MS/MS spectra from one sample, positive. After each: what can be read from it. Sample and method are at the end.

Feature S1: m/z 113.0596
{52.045 (23) / 53.039 (47) C4H5+ / 53.900 (21) / 55.018 (1000) C3H3O+ / 55.054 (51) C4H7+ / 57.034 (42) C3H5O+ / 62.929 (228) / 67.018 (31) / 67.054 (342) C5H7+ / 68.050 (48) / 69.045 (57) / 69.070 (33) / 70.029 (78) / 71.049 (86) C4H7O+ / 73.028 (25) / 81.034 (64) C5H5O+ / 81.070 (32) / 83.049 (28) / 85.028 (54) C4H5O2+ / 85.065 (69) C5H9O+ / 95.013 (46) / 95.049 (207) C6H7O+ / 95.085 (36) / 96.008 (56) / 96.081 (28) / 102.852 (28) / 113.060 (407) precursor}
ID: C6H9O2+; most likely C6H8O2 as [M+H]+. No structure assigned. (p = 0.92). Eluted at 442 s. Energy setting: 60.

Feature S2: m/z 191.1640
{55.935 (37) / 56.965 (55) / 57.070 (209) C4H9+ / 59.049 (1000) C3H7O+ / 84.960 (65) / 91.054 (25) / 96.963 (70) / 97.029 (24) / 105.963 (110) / 158.963 (29)}
ID: C10H23O3+; most likely C10H22O3 as [M+H]+. No structure assigned. Class: Organooxygen compounds. (p = 0.96). Eluted at 446 s. Energy setting: 60.
Candidates for C10H22O3 [M+H]+, with the chance of each: 0.10 1-(1-butoxypropan-2-yloxy)propan-2-ol, CCCCOCC(C)OCC(C)O; 0.10 3-(3-butoxypropoxy)propan-1-ol, CCCCOCCCOCCCO (in silico); 0.03 2-(2-butoxypropoxy)propan-1-ol, CCCCOC(C)COC(C)CO; 0.77 something else

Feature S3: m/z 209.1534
{55.054 (150) C4H7+ / 56.965 (122) / 67.054 (243) C5H7+ / 69.034 (503) C4H5O+ / 79.054 (349) C6H7+ / 81.070 (288) C6H9+ / 83.049 (271) C5H7O+ / 84.960 (429) / 85.065 (102) C5H9O+ / 91.054 (412) C7H7+ / 93.070 (188) C7H9+ / 95.049 (123) C6H7O+ / 95.086 (214) C7H11+ / 97.065 (115) C6H9O+ / 100.958 (334) / 102.971 (117) / 105.070 (289) C8H9+ / 107.086 (443) C8H11+ / 109.065 (271) C7H9O+ / 111.081 (120) C7H11O+ / 119.086 (157) C9H11+ / 121.101 (225) C9H13+ / 123.081 (128) C8H11O+ / 125.096 (612) C8H13O+ / 131.086 (127) C10H11+ / 133.101 (138) C10H13+ / 135.081 (309) C9H11O+ / 135.118 (108) C10H15+ / 143.086 (105) C11H11+ / 149.096 (201) C10H13O+ / 149.133 (108) C11H17+ / 153.091 (161) C9H13O2+ / 162.959 (163) / 173.133 (309) C13H17+ / 191.143 (1000) C13H19O+ / 209.154 (773) precursor}
ID: C13H21O2+; most likely C13H20O2 as [M+H]+. No structure assigned. (p = 0.74). Eluted at 400 s. Energy setting: 60.

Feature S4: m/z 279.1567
{56.965 (54) / 65.039 (15) C5H5+ / 79.054 (19) C6H7+ / 80.948 (15) / 81.070 (17) C6H9+ / 84.960 (103) / 91.054 (14) C7H7+ / 98.975 (30) / 102.970 (18) / 110.976 (20) / 116.986 (12) / 123.042 (70) C5H8NaO2+ / 123.080 (24) C8H11O+ / 128.985 (14) / 130.934 (19) / 131.001 (11) / 146.997 (13) / 149.012 (16) / 149.023 (100) / 158.928 (13) / 158.997 (44) / 163.073 (75) C8H12NaO2+ / 170.996 (12) / 174.126 (13) / 177.007 (26) / 179.105 (22) C9H16NaO2+ / 186.992 (11) / 196.169 (12) / 203.105 (69) C11H16NaO2+ / 219.019 (23) / 219.057 (15) / 221.115 (269) C11H18NaO3+ / 232.928 (21) / 250.937 (18) / 261.146 (79) C14H22NaO3+ / 279.157 (1000) precursor}
ID: C14H24NaO4+; most likely C14H24O4 as [M+Na]+. No structure assigned. (p = 0.93). Eluted at 432 s. Energy setting: 60.

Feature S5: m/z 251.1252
{56.965 (116) / 59.049 (233) C3H7O+ / 60.081 (200) / 67.054 (72) C5H7+ / 79.054 (173) C6H7+ / 81.070 (98) C6H9+ / 84.960 (80) / 91.054 (164) C7H7+ / 93.070 (159) C7H9+ / 95.050 (82) C6H7O+ / 95.086 (135) C7H11+ / 105.045 (117) / 105.070 (86) C8H9+ / 119.018 (89) / 119.086 (158) C9H11+ / 121.017 (69) / 121.102 (99) C9H13+ / 123.081 (247) C8H11O+ / 133.017 (87) / 133.102 (96) C10H13+ / 135.082 (85) / 145.035 (75) / 147.117 (89) C11H15+ / 207.137 (120) / 233.154 (93) / 243.828 (74) / 251.126 (1000) precursor}
ID: C12H20NaO4+; most likely C12H20O4 as [M+Na]+. No structure assigned. (p = 0.91). Eluted at 449 s. Energy setting: 60.

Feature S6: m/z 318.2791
{58.065 (224) C3H8N+ / 65.039 (57) C5H5+ / 91.054 (1000) C7H7+ / 226.217 (129) C14H28NO+ / 318.280 (344) precursor}
ID: C21H36NO+; most likely C21H36NO as [M]+. No structure assigned. Class: Benzene and substituted derivatives. (p = 0.93). Eluted at 421 s. Energy setting: 60.
Candidates for C21H36NO [M]+, with the chance of each: 0.22 CC(=O)CCCCCCCCCC[N+](C)(C)Cc1ccccc1 (in silico); 0.78 something else

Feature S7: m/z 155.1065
{53.039 (55) C4H5+ / 55.054 (277) C4H7+ / 57.034 (84) C3H5O+ / 57.070 (74) C4H9+ / 65.039 (67) C5H5+ / 67.054 (973) C5H7+ / 69.034 (54) C4H5O+ / 69.070 (146) C5H9+ / 71.049 (260) C4H7O+ / 71.086 (384) C5H11+ / 79.054 (172) C6H7+ / 81.034 (60) C5H5O+ / 81.070 (336) C6H9+ / 85.028 (253) C4H5O2+ / 85.065 (99) C5H9O+ / 90.903 (243) / 91.054 (128) C7H7+ / 93.070 (197) C7H9+ / 95.049 (178) C6H7O+ / 95.086 (1000) C7H11+ / 97.008 (66) / 97.065 (116) C6H9O+ / 99.003 (134) / 99.044 (87) C5H7O2+ / 99.081 (130) C6H11O+ / 108.959 (78) / 109.065 (165) C7H9O+ / 109.101 (660) C8H13+ / 113.019 (161) / 113.060 (89) C6H9O2+ / 113.097 (84) C7H13O+ / 119.086 (91) C9H11+ / 127.112 (58) C8H15O+ / 137.096 (229) C9H13O+ / 141.014 (53) / 155.106 (173) precursor}
ID: C9H15O2+; most likely C9H14O2 as [M+H]+. No structure assigned. (p = 0.80). Eluted at 409 s. Energy setting: 60.
Candidates for C9H14O2 [M+H]+, with the chance of each: 0.17 5-pent-1-enyloxolan-2-one, CCCC=CC1CCC(=O)O1; 0.83 something else

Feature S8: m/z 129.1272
{55.054 (182) C4H7+ / 64.927 (26) / 69.034 (21) / 69.070 (1000) C5H9+ / 83.086 (31)}
ID: C8H17O+; most likely C8H16O as [M+H]+. No structure assigned. (p = 0.88). Eluted at 395 s. Energy setting: 60.

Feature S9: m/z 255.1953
{55.055 (323) C4H7+ / 57.070 (106) C4H9+ / 67.054 (676) C5H7+ / 69.070 (977) C5H9+ / 79.054 (353) C6H7+ / 81.070 (504) C6H9+ / 83.049 (115) C5H7O+ / 83.086 (297) C6H11+ / 85.065 (271) C5H9O+ / 91.054 (271) C7H7+ / 93.070 (435) C7H9+ / 95.049 (101) C6H7O+ / 95.086 (1000) C7H11+ / 97.065 (198) C6H9O+ / 105.070 (278) C8H9+ / 107.086 (698) C8H11+ / 109.101 (867) C8H13+ / 111.081 (188) C7H11O+ / 113.060 (151) C6H9O2+ / 119.086 (307) C9H11+ / 121.101 (636) C9H13+ / 123.081 (282) C8H11O+ / 123.117 (224) C9H15+ / 125.096 (104) C8H13O+ / 133.102 (212) C10H13+ / 135.117 (273) C10H15+ / 137.096 (475) C9H13O+ / 151.112 (268) C10H15O+ / 159.117 (146) C12H15+ / 161.133 (253) C12H17+ / 177.164 (359) C13H21+ / 179.143 (289) C12H19O+ / 191.179 (533) C14H23+ / 201.164 (106) C15H21+ / 219.174 (339) C15H23O+ / 237.185 (545) C15H25O2+}
ID: Composition C15H27O3+; not identified further. (p = 1.00). Eluted at 467 s. Energy setting: 60.

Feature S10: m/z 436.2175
{55.054 (47) C4H7+ / 67.054 (28) / 69.034 (31) / 71.049 (166) C4H7O+ / 73.065 (96) C4H9O+ / 79.054 (135) C6H7+ / 81.033 (24) / 81.070 (423) C6H9+ / 85.029 (77) C4H5O2+ / 87.008 (44) C3H3O3+ / 91.054 (53) C7H7+ / 93.070 (199) C7H9+ / 95.049 (25) / 95.085 (27) / 97.029 (27) / 97.065 (20) / 105.019 (27) / 107.086 (138) C8H11+ / 109.028 (29) / 127.040 (28) / 135.117 (257) C10H15+ / 153.128 (1000) C10H17O+ / 183.953 (22) / 279.760 (20)}
ID: C19H34NO10+; most likely C19H30O10 as [M+NH4]+. No structure assigned. (p = 0.99). Eluted at 398 s. Energy setting: 60.

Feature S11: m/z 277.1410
{54.016 (25) / 55.054 (29) C4H7+ / 56.965 (44) / 67.054 (40) C5H7+ / 84.951 (28) / 91.054 (76) C7H7+ / 119.086 (31) C9H11+ / 123.081 (199) C8H11O+ / 195.048 (39) / 208.122 (37) / 241.270 (35) / 277.142 (1000) precursor}
ID: Composition C14H22NaO4+; not identified further. This ion alone may not settle the call. (p = 0.92). Eluted at 471 s. Energy setting: 60.

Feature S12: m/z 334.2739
{58.065 (227) C3H8N+ / 65.039 (61) C5H5+ / 91.054 (1000) C7H7+ / 107.049 (26) / 242.212 (125) C14H28NO2+ / 334.275 (422) precursor}
ID: C21H36NO2+; most likely C21H36NO2 as [M]+. No structure assigned. Class: Benzene and substituted derivatives. (p = 0.97). Eluted at 437 s. Energy setting: 60.
Candidates for C21H36NO2 [M]+, with the chance of each: 0.20 C[N+](C)(CCCCCCCCCCCC(=O)O)Cc1ccccc1 (in silico); 0.80 something else

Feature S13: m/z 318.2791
{58.065 (135) C3H8N+ / 65.039 (65) C5H5+ / 85.101 (30) / 91.054 (1000) C7H7+ / 113.096 (31) / 183.175 (23) / 226.217 (121) C14H28NO+ / 318.280 (312) precursor}
ID: Composition C21H36NO+; not identified further. Class: Benzene and substituted derivatives. (p = 1.00). Eluted at 455 s. Energy setting: 60.

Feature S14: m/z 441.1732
{81.070 (22) / 193.120 (58) C10H18NaO2+ / 245.063 (59) C8H14NaO7+ / 289.054 (91) C9H14NaO9+ / 355.173 (185) C16H28NaO7+ / 397.184 (1000) C18H30NaO8+ / 418.778 (35) / 441.174 (785) precursor}
ID: C19H30NaO10+; most likely C19H30O10 as [M+Na]+. No structure assigned. (p = 0.98). Eluted at 398 s. Energy setting: 60.

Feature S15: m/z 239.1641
{59.049 (25) / 67.054 (43) C5H7+ / 79.054 (50) C6H7+ / 81.070 (23) / 89.060 (24) / 91.054 (56) C7H7+ / 93.070 (63) C7H9+ / 95.049 (25) / 95.086 (38) / 97.065 (40) C6H9O+ / 101.060 (110) C5H9O2+ / 105.070 (132) C8H9+ / 119.085 (49) C9H11+ / 121.101 (251) C9H13+ / 123.081 (1000) C8H11O+ / 133.102 (21) / 139.112 (51) C9H15O+ / 145.101 (38) / 155.086 (29) / 161.133 (37) / 163.112 (114) C11H15O+ / 170.109 (26) / 181.123 (24) / 185.133 (21) / 203.144 (24) / 239.163 (45) precursor}
ID: C14H23O3+; most likely C14H22O3 as [M+H]+. No structure assigned. (p = 0.83). Eluted at 433 s. Energy setting: 60.

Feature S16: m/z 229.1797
{55.054 (232) C4H7+ / 57.034 (22) C3H5O+ / 57.070 (35) C4H9+ / 59.049 (24) C3H7O+ / 67.054 (343) C5H7+ / 69.070 (982) C5H9+ / 71.049 (63) C4H7O+ / 71.086 (34) / 73.065 (254) C4H9O+ / 79.054 (45) C6H7+ / 81.070 (296) C6H9+ / 83.085 (124) C6H11+ / 85.065 (85) / 91.054 (24) C7H7+ / 93.070 (46) C7H9+ / 95.049 (57) / 95.086 (860) C7H11+ / 97.101 (74) C7H13+ / 105.034 (33) / 109.101 (544) C8H13+ / 111.117 (182) C8H15+ / 121.101 (33) C9H13+ / 151.039 (87) / 151.148 (1000) C11H19+ / 169.159 (53) C11H21O+}
ID: Level 3: related to the [M+H-H2O]+ ion of 10-Methoxy-10-oxodecanoic acid, COC(=O)CCCCCCCCC(=O)O, with +C2H6 (+30.0470 Da). That gives C13H25O3+. The link is tentative. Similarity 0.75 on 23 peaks. Eluted at 463 s. Energy setting: 60.

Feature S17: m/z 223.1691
{55.054 (365) C4H7+ / 56.965 (322) / 57.070 (210) C4H9+ / 65.039 (188) C5H5+ / 67.054 (426) C5H7+ / 69.070 (245) C5H9+ / 79.054 (510) C6H7+ / 81.070 (697) C6H9+ / 83.049 (1000) C5H7O+ / 85.065 (151) C5H9O+ / 91.054 (637) C7H7+ / 93.070 (701) C7H9+ / 95.049 (228) C6H7O+ / 95.086 (648) C7H11+ / 97.065 (242) C6H9O+ / 105.070 (362) C8H9+ / 107.086 (430) C8H11+ / 109.065 (125) C7H9O+ / 109.102 (175) C8H13+ / 119.086 (214) C9H11+ / 121.029 (125) / 121.101 (490) C9H13+ / 123.081 (701) C8H11O+ / 123.117 (186) C9H15+ / 133.101 (125) C10H13+ / 135.117 (390) C10H15+ / 145.101 (220) C11H13+ / 147.117 (145) C11H15+ / 149.024 (721) / 149.097 (139) C10H13O+ / 159.117 (132) C12H15+ / 163.028 (146) / 177.164 (207) C13H21+ / 187.149 (265) C14H19+ / 205.159 (306) C14H21O+ / 223.169 (251) precursor}
ID: Composition C14H23O2+; not identified further. (p = 1.00). Eluted at 468 s. Energy setting: 60.

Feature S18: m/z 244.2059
{61.051 (10) / 144.081 (36) C10H10N+ / 145.089 (15) / 146.097 (10) / 158.097 (66) C11H12N+ / 159.105 (10) / 160.112 (36) C11H14N+ / 172.112 (376) C12H14N+ / 173.120 (64) C12H15N+• / 186.128 (31) C13H16N+ / 214.159 (28) C15H20N+ / 228.175 (24) C16H22N+ / 229.183 (36) / 244.206 (1000) precursor}
ID: Composition C17H26N+; not identified further. (p = 0.99). Eluted at 430 s. Energy setting: 60.

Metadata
Organism: Cormus domestica
Acquired on: Thermo Q Exactive Orbitrap
Extract: ethanol:water 4:1
Time: T3 (ripening stage 3)
Method: positive mode, data-dependent top5 MS2
Material: fruit
Run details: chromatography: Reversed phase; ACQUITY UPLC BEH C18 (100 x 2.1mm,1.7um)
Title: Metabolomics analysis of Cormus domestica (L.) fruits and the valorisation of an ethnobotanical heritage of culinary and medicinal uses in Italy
